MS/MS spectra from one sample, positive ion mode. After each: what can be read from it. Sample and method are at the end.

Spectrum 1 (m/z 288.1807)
strong (>30%): 99.0442 [C5H7O2+] 101.0597 [C5H9O2+] 149.0964 [C10H13O+] 207.1382 [C13H19O2+] 213.0434 225.1491 [C13H21O3+] 231.0545 253.1077
medium (5-30%): 123.0806 [C8H11O+] 127.0391 [C6H7O3+]
Annotation?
Likely formula C14H22O5 ([M+NH4]+, ion C14H26NO5+). Confidence 0.92. RT = 114 s

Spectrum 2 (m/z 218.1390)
strong (>30%): 99.0441 [C5H7O2+] 183.1018 [C10H15O3+]
medium (5-30%): 123.0805 [C8H11O+] 127.0754 [C7H11O2+] 137.0963 [C9H13O+] 144.0810 155.1068 [C9H15O2+] 165.0912 [C10H13O2+] 184.1051
weak (<5%): 141.0911 [C8H13O2+]
Best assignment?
Likely formula C10H16O4 ([M+NH4]+, ion C10H20NO4+). Confidence 0.99. RT = 87 s.
Structure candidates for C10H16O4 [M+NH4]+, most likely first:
  6,9-dioxo-decanoic acid, CC(=O)CCC(=O)CCCCC(=O)O: 0.18
  something else: 0.82

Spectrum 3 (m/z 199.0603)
strong (>30%): 140.0469 [C7H8O3+•]
medium (5-30%): 95.0492 [C6H7O+] 123.0442 [C7H7O2+] 141.0502 155.0704 [C8H11O3+] 181.0498 [C9H9O4+]
weak (<5%): 125.0234 [C6H5O3+] 153.0912 156.0739 199.0603 [C9H11O5+ precursor]
What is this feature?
Putatively Syringic acid (C9H10O5, [M+H]+): COc1cc(C(=O)O)cc(OC)c1O. RT = 124 s

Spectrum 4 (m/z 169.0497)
strong (>30%): 109.0286 [C6H5O2+] 141.0548 [C7H9O3+] 169.0498 [C8H9O4+ precursor]
medium (5-30%): 81.0701 [C6H9+] 95.0857 123.0806 126.0313 [C6H6O3+•] 142.0582 151.0755 154.0264
What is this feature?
Likely formula C8H8O4 ([M+H]+, ion C8H9O4+). Confidence 0.97. RT = 82 s.
Structure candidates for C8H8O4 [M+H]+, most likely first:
  2,6-Dimethoxyquinone, COC1=CC(=O)C=C(OC)C1=O: 0.18
  2,5-Dimethoxy-1,4-benzoquinone, COC1=CC(=O)C(OC)=CC1=O: 0.14
  4,5-dimethoxycyclohexa-3,5-diene-1,2-dione, COC1=CC(=O)C(=O)C=C1OC: 0.05
  3,5-dimethoxycyclohexa-3,5-diene-1,2-dione, COC1=CC(=O)C(=O)C(OC)=C1: 0.04
  something else: 0.59

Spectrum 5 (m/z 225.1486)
strong (>30%): 97.0650 [C6H9O+] 99.0442 [C5H7O2+] 107.0857 [C8H11+] 119.0857 [C9H11+] 121.1013 [C9H13+] 123.0806 [C8H11O+] 139.0756 [C8H11O2+] 149.0964 [C10H13O+] 161.1327 [C12H17+] 207.1381 [C13H19O2+]
What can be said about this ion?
Ion formula C13H21O3+; adduct and structure open. Confidence 1.00. RT = 113 s

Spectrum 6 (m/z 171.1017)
strong (>30%): 55.0548 [C4H7+] 83.0857 [C6H11+] 97.1013 [C7H13+]
medium (5-30%): 67.0546 [C5H7+] 69.0339 [C4H5O+] 69.0702 [C5H9+] 79.0545 [C6H7+] 81.0701 [C6H9+] 107.0856 [C8H11+] 125.0962 [C8H13O+]
Annotation?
Ion formula C9H15O3+; adduct and structure open. Confidence 1.00. RT = 134 s

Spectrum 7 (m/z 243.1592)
strong (>30%): 59.0496 [C3H7O+]
medium (5-30%): 71.0495 [C4H7O+] 85.0650 [C5H9O+] 99.0442 [C5H7O2+] 107.0856 [C8H11+] 125.0962 [C8H13O+] 143.1069 [C8H15O2+] 179.1069 [C11H15O2+] 183.1018 [C10H15O3+] 207.1019
Best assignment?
Ion formula C13H23O4+; adduct and structure open. Confidence 0.96. RT = 124 s

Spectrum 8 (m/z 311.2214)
strong (>30%): 81.0702 [C6H9+] 93.0700 [C7H9+] 95.0856 [C7H11+] 99.0441 [C5H7O2+] 99.0806 [C6H11O+] 107.0857 [C8H11+] 123.0806 [C8H11O+] 125.0962 [C8H13O+] 156.0114 156.0770
What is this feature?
Ion formula C18H31O4+; adduct and structure open. Confidence 1.00. RT = 153 s

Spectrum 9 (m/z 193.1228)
strong (>30%): 105.0700 [C8H9+] 107.0856 [C8H11+] 119.0857 [C9H11+] 133.1013 [C10H13+] 135.0442 [C8H7O2+] 147.1171 [C11H15+] 175.1120 [C12H15O+]
medium (5-30%): 58.0657 157.1016 [C12H13+] 193.1225 [C12H17O2+ precursor]
Best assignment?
Ion formula C12H17O2+; adduct and structure open. Confidence 1.00. RT = 119 s

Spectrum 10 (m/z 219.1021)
strong (>30%): 189.0914 [C12H13O2+] 201.1123 219.1016 [C13H15O3+ precursor]
medium (5-30%): 74.0240 102.0551 137.0964 [C9H13O+] 159.0807 [C11H11O+] 174.0674 [C11H10O2+•] 197.0124 201.0912 [C13H13O2+]
Which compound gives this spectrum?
Ion formula C13H15O3+; adduct and structure open. Confidence 1.00. RT = 129 s

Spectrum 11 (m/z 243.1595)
strong (>30%): 95.0492 [C6H7O+] 99.0442 [C5H7O2+] 109.0649 [C7H9O+] 123.0806 [C8H11O+] 149.0964 [C10H13O+] 153.0912 [C9H13O2+] 207.1383 [C13H19O2+]
medium (5-30%): 101.0598 [C5H9O2+] 107.0857 [C8H11+] 125.0962 [C8H13O+]
What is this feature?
Ion formula C13H23O4+; adduct and structure open. Confidence 1.00. RT = 108 s

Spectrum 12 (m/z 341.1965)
strong (>30%): 95.0492 [C6H7O+] 95.0857 [C7H11+] 97.0648 [C6H9O+] 99.0441 [C5H7O2+] 109.0649 [C7H9O+] 123.0804 [C8H11O+] 125.0962 [C8H13O+] 165.0912 [C10H13O2+] 305.1746 [C18H25O4+] 341.1942 [C18H29O6+ precursor]
Annotation?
Ion formula C18H29O6+; adduct and structure open. This ion alone may not settle the call. Confidence 0.96. RT = 152 s

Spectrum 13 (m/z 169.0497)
strong (>30%): 109.0285 [C6H5O2+] 141.0547 [C7H9O3+] 169.0497 [C8H9O4+ precursor]
medium (5-30%): 81.0337 [C5H5O+] 126.0312 [C6H6O3+•] 142.0581 154.0262
weak (<5%): 109.0648 111.0077 111.0441
Identity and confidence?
Ion formula C8H9O4+; adduct and structure open. Confidence 1.00. RT = 93 s

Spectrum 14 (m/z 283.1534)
strong (>30%): 99.0442 [C5H7O2+] 283.1519 [C15H23O5+ precursor]
medium (5-30%): 71.0496 [C4H7O+] 100.0475 125.0599 [C7H9O2+] 135.0806 [C9H11O+] 137.0964 [C9H13O+] 165.0914 [C10H13O2+] 183.1020 [C10H15O3+] 261.0421
What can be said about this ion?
Ion formula C15H23O5+; adduct and structure open. Confidence 0.99. RT = 133 s.
Structure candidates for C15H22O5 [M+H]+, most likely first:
  2,5,8,11,14-Pentadecanepentone, CC(=O)CCC(=O)CCC(=O)CCC(=O)CCC(C)=O: 0.06
  4,4-bis(2-oxopropyl)nonane-2,5,8-trione, CC(=O)CCC(=O)C(CC(C)=O)(CC(C)=O)CC(C)=O: 0.06
  something else: 0.88

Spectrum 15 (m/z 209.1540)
strong (>30%): 93.0700 [C7H9+] 99.0441 [C5H7O2+] 99.0805 [C6H11O+] 109.1013 [C8H13+] 127.0755 [C7H11O2+] 133.1013 [C10H13+] 153.0912 [C9H13O2+]
medium (5-30%): 71.0495 [C4H7O+] 83.0493 [C5H7O+] 111.0805 [C7H11O+]
What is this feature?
Ion formula C13H21O2+; adduct and structure open. Confidence 1.00. RT = 151 s

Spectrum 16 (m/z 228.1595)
strong (>30%): 99.0443 [C5H7O2+] 109.0650 [C7H9O+] 123.0808 [C8H11O+] 125.0599 [C7H9O2+] 137.0600 151.0756 [C9H11O2+] 165.0914 [C10H13O2+] 167.0706 183.1018 [C10H15O3+] 193.0861
Best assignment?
Likely formula C12H18O3 ([M+NH4]+, ion C12H22NO3+). Confidence 0.95. RT = 84 s

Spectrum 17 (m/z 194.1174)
strong (>30%): 135.0442 [C8H7O2+] 194.1177 [C11H16NO2+ precursor]
medium (5-30%): 58.0656 59.0497 [C3H7O+] 93.0699 [C7H9+] 99.0442 [C5H7O2+] 107.0492 [C7H7O+] 107.0857 [C8H11+] 135.0805 [C9H11O+] 149.0964 [C10H13O+]
Which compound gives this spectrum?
Ion formula C11H16NO2+; adduct and structure open. Confidence 0.99. RT = 96 s

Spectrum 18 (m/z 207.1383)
strong (>30%): 149.0964 [C10H13O+] 207.1382 [C13H19O2+ precursor]
medium (5-30%): 107.0857 [C8H11+] 131.0858 [C10H11+] 147.0806 [C10H11O+] 147.1170 [C11H15+] 150.0997 161.0965 [C11H13O+] 165.1277 [C11H17O+] 189.1277 [C13H17O+]
Annotation?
Ion formula C13H19O2+; adduct and structure open. Confidence 1.00. RT = 124 s

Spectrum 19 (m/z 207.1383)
strong (>30%): 85.0286 [C4H5O2+] 123.1170 [C9H15+] 147.1170 [C11H15+] 207.1383 [C13H19O2+ precursor]
medium (5-30%): 105.0700 [C8H9+] 109.1013 [C8H13+] 119.0857 [C9H11+] 143.1069 [C8H15O2+] 149.0964 [C10H13O+] 171.1022
Annotation?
Ion formula C13H19O2+; adduct and structure open. Confidence 1.00. RT = 102 s

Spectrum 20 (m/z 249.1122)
strong (>30%): 141.0912 [C8H13O2+] 249.1119 [C14H17O4+ precursor]
medium (5-30%): 95.0856 [C7H11+] 97.0649 [C6H9O+] 131.0858 [C10H11+] 149.0964 [C10H13O+] 159.0807 [C11H11O+] 187.0759 [C12H11O2+] 187.1331 215.1284
Best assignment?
Ion formula C14H17O4+; adduct and structure open. Confidence 0.98. RT = 120 s

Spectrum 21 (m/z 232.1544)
strong (>30%): 87.0442 [C4H7O2+] 151.0756 [C9H11O2+] 172.0973 [C8H14NO3+] 173.0602 179.1070 [C11H15O2+]
medium (5-30%): 99.0440 [C5H7O2+] 123.0806 [C8H11O+] 137.0965 [C9H13O+] 145.0648 197.1172 [C11H17O3+]
Best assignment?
Ion formula C11H22NO4+; adduct and structure open. Confidence 1.00. RT = 99 s

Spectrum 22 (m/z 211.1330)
strong (>30%): 95.0493 [C6H7O+] 99.0442 [C5H7O2+]
medium (5-30%): 71.0495 [C4H7O+] 105.0336 [C7H5O+] 109.0649 [C7H9O+] 116.0707 135.0805 [C9H11O+] 149.0600 [C9H9O2+] 151.1120 [C10H15O+] 169.1225 [C10H17O2+]
Identity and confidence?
Ion formula C12H19O3+; adduct and structure open. Confidence 1.00. RT = 97 s

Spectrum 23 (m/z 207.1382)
strong (>30%): 149.0963 [C10H13O+] 207.1383 [C13H19O2+ precursor]
medium (5-30%): 97.1013 [C7H13+] 107.0856 [C8H11+] 119.0857 [C9H11+] 125.0963 [C8H13O+] 147.1171 [C11H15+] 161.0122 165.1276 [C11H17O+] 189.1277 [C13H17O+]
What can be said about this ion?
Ion formula C13H19O2+; adduct and structure open. Confidence 1.00. RT = 136 s

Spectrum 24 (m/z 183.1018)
strong (>30%): 95.0856 [C7H11+] 97.0649 [C6H9O+] 99.0441 [C5H7O2+] 113.9638 119.0857 [C9H11+] 123.0806 [C8H11O+] 125.0599 [C7H9O2+] 137.0962 [C9H13O+] 165.0912 [C10H13O2+] 183.1018 [C10H15O3+ precursor]
Which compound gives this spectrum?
Ion formula C10H15O3+; adduct and structure open. Confidence 1.00. RT = 97 s

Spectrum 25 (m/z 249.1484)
strong (>30%): 189.1275 [C13H17O+] 231.1380 [C15H19O2+] 249.1481 [C15H21O3+ precursor]
medium (5-30%): 99.0442 [C5H7O2+] 109.0651 [C7H9O+] 135.0805 [C9H11O+] 149.0961 [C10H13O+] 171.1171 [C13H15+] 191.1064 [C12H15O2+] 213.1274 [C15H17O+]
Identity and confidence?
Ion formula C15H21O3+; adduct and structure open. Confidence 1.00. RT = 137 s

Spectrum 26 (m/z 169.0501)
strong (>30%): 99.0442 [C5H7O2+] 109.0286 [C6H5O2+] 141.0548 [C7H9O3+] 169.0497 [C8H9O4+ precursor]
medium (5-30%): 71.0495 [C4H7O+] 109.0650 111.0442 [C6H7O2+] 123.0806 126.0313 [C6H6O3+•] 151.0755
Annotation?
Likely formula C8H8O4 ([M+H]+, ion C8H9O4+). Confidence 0.95. RT = 104 s.
Structure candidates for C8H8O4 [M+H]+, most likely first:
  2,6-Dimethoxyquinone, COC1=CC(=O)C=C(OC)C1=O: 0.18
  2,5-Dimethoxy-1,4-benzoquinone, COC1=CC(=O)C(OC)=CC1=O: 0.14
  4,5-dimethoxycyclohexa-3,5-diene-1,2-dione, COC1=CC(=O)C(=O)C=C1OC: 0.05
  3,5-dimethoxycyclohexa-3,5-diene-1,2-dione, COC1=CC(=O)C(=O)C(OC)=C1: 0.04
  something else: 0.59

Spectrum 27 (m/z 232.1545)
strong (>30%): 83.0857 [C6H11+] 87.0442 [C4H7O2+] 111.0805 [C7H11O+] 151.1120 [C10H15O+] 175.0967 [C8H15O4+] 179.1069 [C11H15O2+] 197.1174 [C11H17O3+]
medium (5-30%): 55.0548 [C4H7+] 157.0862 [C8H13O3+] 213.1124
Annotation?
Ion formula C11H22NO4+; adduct and structure open. Confidence 1.00. RT = 109 s

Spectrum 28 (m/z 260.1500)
strong (>30%): 161.0965 [C11H13O+] 189.0912 [C12H13O2+] 207.1018 [C12H15O3+] 225.1128 [C12H17O4+] 243.1228 [C12H19O5+]
medium (5-30%): 99.0442 [C5H7O2+] 119.0857 [C9H11+] 165.0914 [C10H13O2+] 179.1070 [C11H15O2+] 207.1376
What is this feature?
Likely formula C12H18O5 ([M+NH4]+, ion C12H22NO5+). Confidence 0.96. RT = 115 s

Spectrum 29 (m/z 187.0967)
strong (>30%): 95.0856 [C7H11+] 123.0806 [C8H11O+] 151.0756 [C9H11O2+]
medium (5-30%): 79.0545 [C6H7+] 81.0701 [C6H9+] 105.0700 [C8H9+] 124.0839 141.0911 [C8H13O2+] 169.0862 [C9H13O3+] 187.0970 [C9H15O4+ precursor]
Annotation?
Ion formula C9H15O4+; adduct and structure open. Confidence 1.00. RT = 98 s

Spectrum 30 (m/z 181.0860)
strong (>30%): 95.0492 [C6H7O+] 99.0442 [C5H7O2+] 135.0806 [C9H11O+] 163.0756 [C10H11O2+] 181.0861 [C10H13O3+ precursor]
medium (5-30%): 93.0700 [C7H9+] 111.0806 [C7H11O+] 121.0649 [C8H9O+] 123.0805 [C8H11O+] 153.0912 [C9H13O2+]
Identity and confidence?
Ion formula C10H13O3+; adduct and structure open. Confidence 1.00. RT = 99 s

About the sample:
Species: Homo sapiens
Acquired on: Q Exactive
Material: arm skin swab
Time: day 4
Extract: ethanol-water (9:1)
Method: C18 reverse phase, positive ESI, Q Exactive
